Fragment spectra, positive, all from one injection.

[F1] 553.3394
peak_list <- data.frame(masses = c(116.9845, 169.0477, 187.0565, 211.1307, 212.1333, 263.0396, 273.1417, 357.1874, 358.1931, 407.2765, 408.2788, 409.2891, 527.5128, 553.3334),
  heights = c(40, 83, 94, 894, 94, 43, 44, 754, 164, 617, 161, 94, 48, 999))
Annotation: Ion C28H50NaO9+, likely [M+Na]+ of C28H50O9; structure open. RT 5.6 min.
Peak assignments: 553.3334 = C28H50NaO9+ precursor; 409.2891 = C22H42NaO5+; 407.2765 = C22H40NaO5+; 187.0565 = C6H12NaO5+
Structure candidates for C28H50O9 [M+Na]+, most likely first: CCCCCCC=CCC(CC(=O)OC(CCCCCCC)CC(=O)O)OC1OC(C)C(O)C(O)C1O (12%); CCCCCCCC=CC(CC(=O)O)OC(=O)CC(CCCCCCC)OC1OC(C)C(O)C(O)C1O (in silico) (11%); something else (77%)

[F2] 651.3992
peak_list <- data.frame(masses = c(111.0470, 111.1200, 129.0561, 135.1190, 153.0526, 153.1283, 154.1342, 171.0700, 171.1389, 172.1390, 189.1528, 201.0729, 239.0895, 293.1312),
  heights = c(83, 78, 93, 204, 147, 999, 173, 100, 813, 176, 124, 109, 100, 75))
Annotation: Ion C32H59O13+, likely [M+H]+ of C32H58O13; structure open. RT 4.8 min.
Peak assignments: 293.1312 = C23H17+; 239.0895 = C12H15O5+; 171.1389 = C10H19O2+; 153.1283 = C10H17O+; 129.0561 = C6H9O3+
Structure candidates for C32H58O13 [M+H]+, most likely first: Rha-Rha-C10-C10, CCCCCCCC(CC(=O)O)OC(=O)CC(CCCCCCC)OC1OC(C)C(O)C(O)C1OC1OC(C)C(O)C(O)C1O (49%); CCCCCCCC(CC(=O)O)OC(=O)CC(CCCCCCC)OC1OC(C)C(O)C(OC2OC(C)C(O)C(O)C2O)C1O (10%); something else (41%)

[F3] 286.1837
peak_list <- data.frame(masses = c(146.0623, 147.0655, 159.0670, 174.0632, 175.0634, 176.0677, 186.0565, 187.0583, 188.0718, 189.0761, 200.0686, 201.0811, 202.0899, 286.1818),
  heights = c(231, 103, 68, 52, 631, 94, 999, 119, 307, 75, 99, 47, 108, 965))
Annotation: Ion C18H24NO2+, likely [M+H]+ of C18H23NO2; structure open. RT 5.1 min.
Peak assignments: 200.0686 = C12H10NO2+ loss of C6H14; 188.0718 = C11H10NO2+ loss of C7H14; 186.0565 = C11H8NO2+
Structure candidates for C18H23NO2 [M+H]+, most likely first: 1-hydroxy-2-(non-1-en-1-yl)quinolin-4-one, CCCCCCCC=Cc1cc(=O)c2ccccc2n1O (30%); CCCCCCCC=Cc1[nH]c2ccccc2c(=O)c1O (in silico) (12%); something else (58%)

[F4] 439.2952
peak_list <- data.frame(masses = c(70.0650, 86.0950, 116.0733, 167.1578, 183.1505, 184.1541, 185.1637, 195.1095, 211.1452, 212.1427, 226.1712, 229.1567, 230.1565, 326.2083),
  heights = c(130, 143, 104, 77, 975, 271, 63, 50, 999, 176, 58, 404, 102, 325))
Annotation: Ion C22H39N4O5+, likely [M+H]+ of C22H38N4O5; structure open. RT 2.7 min.
Peak assignments: 230.1565 = C15H20NO+; 212.1427 = C15H18N+; 211.1452 = C11H19N2O2+; 195.1095 = C5H15N4O4+; 185.1637 = C10H21N2O+; 183.1505 = C10H19N2O+; 86.0950 = C5H12N+; 70.0650 = C4H8N+
Structure candidates for C22H38N4O5 [M+H]+, most likely first: CC(C)CC(N)C(=O)N1CCCC1C(=O)N1CCCC1C(=O)NC(CC(C)C)C(=O)O (9%); CCC(C)C(N)C(=O)N1CCCC1C(=O)N1CCCC1C(=O)NC(CC(C)C)C(=O)O (in silico) (7%); CCC(C)C(NC(=O)C1CCCN1C(=O)C1CCCN1C(=O)C(N)CC(C)C)C(=O)O (in silico) (4%); CCC(C)C(N)C(=O)N1CCCC1C(=O)N1CCCC1C(=O)NC(C(=O)O)C(C)CC (in silico) (4%); something else (76%)

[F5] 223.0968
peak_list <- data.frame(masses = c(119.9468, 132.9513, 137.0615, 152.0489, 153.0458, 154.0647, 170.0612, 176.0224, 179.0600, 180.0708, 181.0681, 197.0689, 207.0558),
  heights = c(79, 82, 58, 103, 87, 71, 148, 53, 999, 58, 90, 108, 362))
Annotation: Composition C13H11N4+; not identified further. RT 3.0 min.
Peak assignments: 179.0600 = C12H7N2+ loss of CH4N2; 154.0647 = C11H8N+ loss of C2H3N3; 152.0489 = C11H6N+ loss of C2H5N3
Structure candidates for C13H10N4 [M+H]+, most likely first: 1,10-phenanthroline-2-carboximidamide, N=C(N)c1ccc2ccc3cccnc3c2n1 (44%); N=C(N)c1cccc2nc3ccccc3nc12 (in silico) (4%); N=C(N)c1ccc2nc3ccccc3nc2c1 (in silico) (4%); something else (48%)

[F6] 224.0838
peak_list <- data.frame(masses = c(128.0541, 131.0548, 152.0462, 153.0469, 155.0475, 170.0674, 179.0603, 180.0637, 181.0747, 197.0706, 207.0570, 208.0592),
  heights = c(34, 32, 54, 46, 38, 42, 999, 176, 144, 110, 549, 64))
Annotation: Best structure, with high confidence: phenazine-1-carboxamide, NC(=O)c1cccc2nc3ccccc3nc12 (C13H9N3O, [M+H]+). RT 3.1 min.
Peak assignments: 207.0570 = C13H7N2O+ loss of NH3; 197.0706 = C12H9N2O+ loss of HCN; 181.0747 = C12H9N2+ loss of HNCO; 179.0603 = C12H7N2+ loss of CH3NO
Structure candidates for C13H9N3O [M+H]+, most likely first: phenazine-1-carboxamide, NC(=O)c1cccc2nc3ccccc3nc12 (93%); something else (7%)

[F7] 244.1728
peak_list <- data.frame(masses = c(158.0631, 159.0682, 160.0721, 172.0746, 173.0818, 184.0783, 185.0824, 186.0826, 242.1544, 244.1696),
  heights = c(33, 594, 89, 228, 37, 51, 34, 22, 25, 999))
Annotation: Best structure, with high confidence: HHQ, CCCCCCCc1cc(=O)c2ccccc2[nH]1 (C16H21NO, [M+H]+). Class: Quinolines and derivatives. RT 4.0 min.
Peak assignments: 244.1696 = C16H22NO+ precursor; 172.0746 = C11H10NO+ loss of C5H12
Structure candidates for C16H21NO [M+H]+, most likely first: HHQ, CCCCCCCc1cc(=O)c2ccccc2[nH]1 (98%); something else (2%)

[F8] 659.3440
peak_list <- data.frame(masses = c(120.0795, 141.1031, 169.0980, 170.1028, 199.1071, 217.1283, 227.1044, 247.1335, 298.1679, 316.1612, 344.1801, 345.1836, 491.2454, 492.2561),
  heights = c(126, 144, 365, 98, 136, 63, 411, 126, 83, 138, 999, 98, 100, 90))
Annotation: Ion C32H47N6O9+, likely [M+H]+ of C32H46N6O9; structure open. Class: Carboxylic acids and derivatives. RT 2.7 min.
Peak assignments: 247.1335 = C15H19O3+; 217.1283 = C8H17N4O3+; 199.1071 = C9H15N2O3+; 169.0980 = C8H13N2O2+; 141.1031 = C7H13N2O+; 120.0795 = C8H10N+
Structure candidates for C32H46N6O9 [M+H]+, most likely first: CC(N)C(=O)N1CCCC1C(=O)NC(Cc1ccccc1)C(=O)N1CCCC1C(=O)NC(CCC(=O)O)C(=O)NC(C(=O)O)C(C)C (in silico) (22%); something else (78%)

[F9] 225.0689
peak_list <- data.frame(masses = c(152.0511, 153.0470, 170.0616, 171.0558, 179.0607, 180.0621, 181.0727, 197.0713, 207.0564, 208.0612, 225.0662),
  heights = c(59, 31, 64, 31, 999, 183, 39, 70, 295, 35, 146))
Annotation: Best structure, with high confidence: phenazine-1-carboxylic acid, O=C(O)c1cccc2nc3ccccc3nc12 (C13H8N2O2, [M+H]+). RT 3.4 min.
Peak assignments: 225.0662 = C13H9N2O2+ precursor; 207.0564 = C13H7N2O+ loss of H2O; 197.0713 = C12H9N2O+ loss of CO; 179.0607 = C12H7N2+ loss of CH2O2; 170.0616 = C11H8NO+ loss of C2HNO; 152.0511 = C11H6N+ loss of C2H3NO2
Structure candidates for C13H8N2O2 [M+H]+, most likely first: phenazine-1-carboxylic acid, O=C(O)c1cccc2nc3ccccc3nc12 (95%); something else (5%)

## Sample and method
Sample origin: Pseudomonas aeruginosa
MS platform: microTOF LC
Genotype: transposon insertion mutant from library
Strain: PA14
Extract: ethyl acetate/methanol
Title: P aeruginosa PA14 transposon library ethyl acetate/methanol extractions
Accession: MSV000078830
